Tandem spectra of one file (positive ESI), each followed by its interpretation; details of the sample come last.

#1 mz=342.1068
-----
167.0588(100) (C8H9NO3+•)
342.1109(44) (precursor)
140.0506(31) (C10H6N+)
195.0541(21) (C12H7N2O+ loss of C5H9NO4)
296.1025(20) (C16H14N3O3+ loss of CH2O2)
166.0691(11)
212.0849(9)
324.0909(8)
213.0653(8) (C12H9N2O2+ loss of C5H7NO3)
85.0312(7)
268.1169(6)
296.1881(5)
153.0611(4)
270.1214(4)
213.0786(4)
185.0700(4)
81.0734(3)
324.1113(3)
296.0862(3)
169.0608(2)
298.1350(2)
-----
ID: Ion C17H16N3O5+, likely [M+H]+ of C17H15N3O5; structure open. Likely class: Carboxylic acids and derivatives. Retention time: 18.6 min.
Chance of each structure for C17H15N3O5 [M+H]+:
- O=C(O)CCC(NC(=O)c1nccc2c1[nH]c1ccccc12)C(=O)O (in silico) 10%
- O=C(O)CCC(NC(=O)c1cc2c(cn1)[nH]c1ccccc12)C(=O)O (in silico) 9%
- something else 81%

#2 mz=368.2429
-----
332.2217(100) (C20H30NO3+ loss of 2 H2O)
350.2292(48)
180.1017(12) (C10H14NO2+ loss of C10H20O3)
232.1244(12)
350.2445(11)
164.1047(8)
147.0453(8) (C9H7O2+)
107.0474(7)
148.0778(6)
147.0624(6)
136.0732(6)
218.1101(6)
172.0789(5)
163.0906(5)
162.0978(5)
314.2206(5)
120.0827(4)
191.0906(4)
162.0861(3)
202.0884(2)
190.0824(2)
181.1064(2)
-----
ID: Ion formula C20H34NO5+; adduct and structure open. Retention time: 18.7 min.

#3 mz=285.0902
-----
153.9949(100) (C6H4NO2S+ loss of C6H13NO2)
239.0855(24) (C11H15N2O2S+ loss of CH2O2)
171.0200(21)
183.0242(20)
111.9854(12) (C4H2NOS+ loss of C8H15NO3)
121.0319(8) (C4H9O2S+ loss of C8H8N2O2)
197.0432(6)
172.0100(5)
167.0886(4) (C10H15S+ loss of C2H2N2O4)
163.0057(4) (C5H7O4S+ loss of C7H10N2)
69.0685(4)
137.0244(4)
83.0506(2)
79.0538(2)
91.0603(2)
-----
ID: Ion C12H17N2O4S+, likely [M+H]+ of C12H16N2O4S; structure open. Retention time: 18.7 min.
Chance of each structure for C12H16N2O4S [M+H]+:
- CC(=O)c1nc(C(=O)NC(CC(C)C)C(=O)O)cs1 (in silico) 18%
- something else 82%

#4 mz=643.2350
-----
191.0694(100) (C11H11O3+)
181.0484(88) (C9H9O4+)
417.1519(63) (C22H25O8+)
167.0700(46) (C9H11O3+)
225.0753(42) (C11H13O5+)
643.2319(42) (precursor)
385.1347(31)
263.0899(30) (C14H15O5+)
325.1113(26) (C12H21O10+)
235.1001(25)
153.0520(21)
233.0785(18)
165.0544(15) (C9H9O3+)
187.0735(14)
417.1207(14)
137.0663(14)
399.1474(14) (C15H27O12+)
219.0990(13)
357.1434(12)
267.1060(12) (C10H19O8+)
355.1090(12)
385.1148(12)
193.0839(10)
417.1707(10)
611.2167(10)
131.0513(9)
367.1114(8)
163.0781(8)
-----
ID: [M+H]+ of C33H38O13. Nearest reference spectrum HDPP-syringaresinol, COc1cc(C(=O)C(CO)Oc2c(OC)cc(C3OCC4C(c5cc(OC)c(O)c(OC)c5)OCC34)cc2OC)cc(OC)c1O; the fit is partial, so an isomer is as likely. Retention time: 18.8 min.

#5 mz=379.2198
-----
234.1484(100) (C14H20NO2+ loss of C6H11NO3)
243.0735(17)
163.9873(14)
70.0640(9) (C4H8N+)
262.1402(9)
86.0955(6) (C5H12N+)
86.1015(5)
204.1380(4)
-----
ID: Ion C20H31N2O5+, likely [M+H]+ of C20H30N2O5; structure open. Retention time: 18.9 min.

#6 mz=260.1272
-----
136.0756(100) (C8H10NO+ loss of C7H8O2)
94.0663(44) (C6H8N+ loss of C9H10O3)
129.0636(30)
204.1500(28)
170.0596(26) (C11H8NO+ loss of C4H10O2)
82.0645(18) (C5H8N+ loss of C10H10O3)
91.0539(16) (C7H7+ loss of C8H11NO3)
86.0959(12) (C5H12N+ loss of C10H6O3)
204.1339(9)
77.0427(6)
70.0681(6)
-----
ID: Ion C15H18NO3+, likely [M+H]+ of C15H17NO3; structure open. Retention time: 19.1 min.

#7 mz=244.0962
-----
170.0970(100) (C12H12N+ loss of C2H2O3)
168.0809(64) (C12H10N+ loss of C2H4O3)
105.0704(45) (C8H9+ loss of C6H5NO3)
198.0902(33) (C13H12NO+ loss of CH2O2)
79.0561(32)
91.0549(27) (C7H7+ loss of C7H7NO3)
103.0546(27) (C8H7+ loss of C6H7NO3)
77.0396(26) (C6H5+ loss of C8H9NO3)
167.0755(26)
128.0623(24) (C10H8+•)
216.1020(21) (C13H14NO2+ loss of CO)
131.0502(18) (C9H7O+ loss of C5H7NO2)
153.0694(18) (C12H9+ loss of C2H5NO3)
154.0639(17)
152.0591(15)
180.0815(13) (C13H10N+ loss of CH2O2 + H2O)
169.0901(10)
155.0711(10) (C8H11O3+ loss of C6H3N)
127.0542(7) (C10H7+ loss of C4H7NO3)
120.0448(7) (C7H6NO+ loss of C7H8O2)
107.0511(7)
143.0859(7) (C11H11+ loss of C3H3NO3)
68.0536(6)
130.0677(6)
92.0528(6)
65.0402(6)
80.0514(5)
151.0562(4)
-----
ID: Ion C14H14NO3+, likely [M+H]+ of C14H13NO3; structure open. Retention time: 19.2 min.
Chance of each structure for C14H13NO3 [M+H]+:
- 2-(2-formylpyrrol-1-yl)-3-phenylpropanoic acid, O=Cc1cccn1C(Cc1ccccc1)C(=O)O 49%
- something else 51%

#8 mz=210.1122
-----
80.0501(100) (C5H6N+ loss of C6H10O3)
108.0436(55) (C6H6NO+ loss of C5H10O2)
136.1099(51)
146.0943(50)
68.0508(50)
164.1047(47)
94.0653(36) (C6H8N+ loss of C5H8O3)
182.1145(32)
69.0701(26) (C5H9+ loss of C6H7NO3)
53.0409(23)
131.0727(19) (C9H9N+•)
130.0622(18)
96.0439(16) (C5H6NO+ loss of C6H10O2)
122.0563(15)
78.0352(13)
77.0401(9)
126.0518(8)
120.0830(7)
93.0575(6)
67.0550(6) (C5H7+ loss of C6H9NO3)
104.0452(6)
117.0563(5)
118.0653(5) (C8H8N+ loss of C3H8O3)
134.0970(5) (C9H12N+ loss of C2H4O3)
92.0526(4)
134.0545(4)
66.0349(4)
51.0302(3)
-----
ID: Ion C11H16NO3+, likely [M+H]+ of C11H15NO3; structure open. Retention time: 19.4 min.
Chance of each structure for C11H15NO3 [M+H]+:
- 2-(2-formylpyrrol-1-yl)-4-methylpentanoic acid, CC(C)CC(C(=O)O)n1cccc1C=O 24%
- 2-(2-formylpyrrol-1-yl)-3-methylpentanoic acid, CCC(C)C(C(=O)O)n1cccc1C=O 15%
- 6-(5-formyl-1H-pyrrol-2-yl)hexanoic acid, O=Cc1ccc(CCCCCC(=O)O)[nH]1 5%
- something else 56%

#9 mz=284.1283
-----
120.0781(100)
166.0856(42) (C9H12NO2+ from *NC(Cc1ccccc1)C(=O)O)
91.0550(38) (C7H7+ benzyl/tropylium)
103.0548(27) (C8H7+ loss of C9H11NO3)
175.0462(12)
149.0621(11)
110.0631(9)
77.0402(8)
149.0216(7)
121.0667(3)
72.9404(3)
-----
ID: [M+H]+ of C17H17NO3; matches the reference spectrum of O=C(Cc1ccccc1)NC(Cc1ccccc1)C(=O)O. Retention time: 19.6 min.

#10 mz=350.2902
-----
279.2314(100) (C18H31O2+ loss of H9NO3)
261.2207(45) (C18H29O+ loss of H11NO4)
81.0715(29)
297.2409(26) (C18H33O3+ loss of 2 H2O + NH3)
95.0866(25) (C7H11+)
67.0559(22)
243.2094(17)
109.1024(12) (C8H13+)
79.0555(12)
93.0704(11) (C7H9+)
135.1155(10)
123.1159(10) (C9H15+)
147.1167(9) (C11H15+)
69.0719(9)
121.1010(8) (C9H13+)
107.0863(8) (C8H11+)
55.0574(8)
161.1305(8)
91.0558(6)
133.1030(6)
131.0878(6)
155.1055(6)
187.1481(6) (C14H19+ loss of C4H21NO5)
173.1330(5) (C13H17+ loss of C5H23NO5)
151.1465(5)
149.1319(5) (C11H17+)
137.1311(5)
209.1524(5)
-----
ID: Ion C18H40NO5+, likely [M+NH4]+ of C18H36O5; structure open. Likely class: Fatty Acyls. Retention time: 19.8 min.
Chance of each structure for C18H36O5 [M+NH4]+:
- Isophloionolic acid, O=C(O)CCCCCCCC(O)C(O)CCCCCCCCO 19%
- something else 81%

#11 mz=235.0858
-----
206.0839(100) (C14H10N2+•)
235.0877(79) (precursor)
205.0758(60) (C14H9N2+ loss of CH2O)
207.0907(26) (C14H11N2+ loss of CO)
178.0672(8)
179.0716(7)
152.0579(6)
151.0544(4) (C12H7+ loss of C3H4N2O)
177.0565(3)
150.0443(2)
204.0703(2)
192.0692(2)
128.0523(2)
180.0815(2)
127.0539(1)
180.0680(1)
176.0528(1)
140.0538(1)
130.8988(1)
91.0504(1)
-----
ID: Ion C15H11N2O+, likely [M+H]+ of C15H10N2O; structure open. Retention time: 19.8 min.
Chance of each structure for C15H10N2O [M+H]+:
- 1-(furan-3-yl)-9H-pyrido[3,4-b]indole, c1ccc2c(c1)[nH]c1c(-c3ccoc3)nccc12 8%
- 2,10-dihydropyrrolo[2,3-a]carbazole-3-carbaldehyde, O=CC1=c2ccc3c([nH]c4ccccc43)c2=NC1 4%
- 1-(furan-2-yl)-9H-pyrido[3,4-b]indole, c1coc(-c2nccc3c2[nH]c2ccccc23)c1 4%
- something else 84%

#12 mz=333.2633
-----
279.2315(100) (C18H31O2+ loss of 3 H2O)
81.0717(77)
261.2213(71) (C18H29O+ loss of H8O4)
95.0871(71)
67.0569(64)
109.1029(39)
79.0558(35)
93.0709(34) (C7H9+)
243.2115(32) (C18H27+ loss of H10O5)
135.1164(29) (C10H15+ loss of C8H22O5)
69.0725(26)
121.1015(25) (C9H13+)
55.0574(24)
161.1327(23) (C12H17+ loss of C6H20O5)
123.1173(22) (C9H15+)
107.0864(21) (C8H11+)
147.1162(20) (C11H15+ loss of C7H22O5)
133.1014(17) (C10H13+)
91.0557(17)
149.1317(16) (C11H17+ loss of C7H20O5)
131.0862(16) (C10H11+)
173.1316(16) (C13H17+ loss of C5H20O5)
145.1008(14) (C11H13+ loss of C7H24O5)
137.1330(13) (C10H17+ loss of C8H20O5)
297.2412(13) (C18H33O3+ loss of 2 H2O)
105.0712(13)
159.1168(12) (C12H15+ loss of C6H22O5)
187.1468(12)
-----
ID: Ion formula C18H37O5+; adduct and structure open. Another ion of the same compound would help confirm this. Retention time: 19.8 min.

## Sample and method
Source given for the study: vinegar
Acquired on: Agilent 5977B,  TripleTOF5600
Material: commercial vinegar
Title: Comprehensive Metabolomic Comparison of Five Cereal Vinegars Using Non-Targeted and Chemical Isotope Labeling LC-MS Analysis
